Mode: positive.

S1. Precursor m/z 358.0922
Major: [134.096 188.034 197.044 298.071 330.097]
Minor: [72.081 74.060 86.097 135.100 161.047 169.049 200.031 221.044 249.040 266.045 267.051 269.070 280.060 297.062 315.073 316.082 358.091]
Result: Ion C18H16NO7+, likely [M+H]+ of C18H15NO7; structure open. (p = 0.78). Eluted at 3.6 min.
Peaks: 358.091 C18H16NO7+ precursor; 330.097 C17H16NO6+; 316.082 C16H14NO6+; 315.073 C16H13NO6+•; 298.071 C16H12NO5+; 267.051 C12H11O7+; 266.045 C15H8NO4+; 249.040 C12H9O6+; 221.044 C11H9O5+; 197.044 C9H9O5+; 188.034 C10H6NO3+

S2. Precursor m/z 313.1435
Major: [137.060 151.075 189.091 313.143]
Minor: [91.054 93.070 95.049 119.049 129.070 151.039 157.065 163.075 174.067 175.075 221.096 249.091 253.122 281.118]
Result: Level 3: related to the [M+H-H2O]+ ion of 1-(4-hydroxy-3-methoxyphenyl)-6-methoxy-2,3-dimethyl-3,4-dihydro-1H-naphthalene-2,7-diol, COc1cc(C2c3cc(O)c(OC)cc3CC(C)C2(C)O)ccc1O, with -CH2 (-14.0157 Da). That gives C19H21O4+. The scaffold is a hypothesis. Eluted at 3.6 min.
Peaks: 313.143 C19H21O4+ precursor; 281.118 C18H17O3+; 189.091 C12H13O2+; 175.075 C11H11O2+; 157.065 C11H9O+; 151.075 C9H11O2+; 137.060 C8H9O2+; 129.070 C10H9+; 119.049 C8H7O+; 91.054 C7H7+

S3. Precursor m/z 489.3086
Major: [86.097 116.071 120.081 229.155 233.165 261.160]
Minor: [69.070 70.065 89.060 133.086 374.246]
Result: Ion C26H41N4O5+, likely [M+H]+ of C26H40N4O5; structure open. Class: Polypeptides. (p = 1.00). Eluted at 3.6 min.
Possible structures for C26H40N4O5 [M+H]+ (probability): CCC(C)C(N)C(=O)NC(Cc1ccccc1)C(=O)NC(C(=O)N1CCCC1C(=O)O)C(C)CC (in silico), p=0.09; CCC(C)C(N)C(=O)NC(Cc1ccccc1)C(=O)NC(CC(C)C)C(=O)N1CCCC1C(=O)O (in silico), p=0.03; CCC(C)C(NC(=O)C(Cc1ccccc1)NC(=O)C(N)CC(C)C)C(=O)N1CCCC1C(=O)O (in silico), p=0.03; something else, p=0.85
Peaks: 261.160 C15H21N2O2+; 233.165 C14H21N2O+; 229.155 C11H21N2O3+; 120.081 C8H10N+; 116.071 C5H10NO2+; 86.097 C5H12N+; 70.065 C4H8N+

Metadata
Source given for the study: environmental samples
Mass spectrometer: Q Exactive
Method: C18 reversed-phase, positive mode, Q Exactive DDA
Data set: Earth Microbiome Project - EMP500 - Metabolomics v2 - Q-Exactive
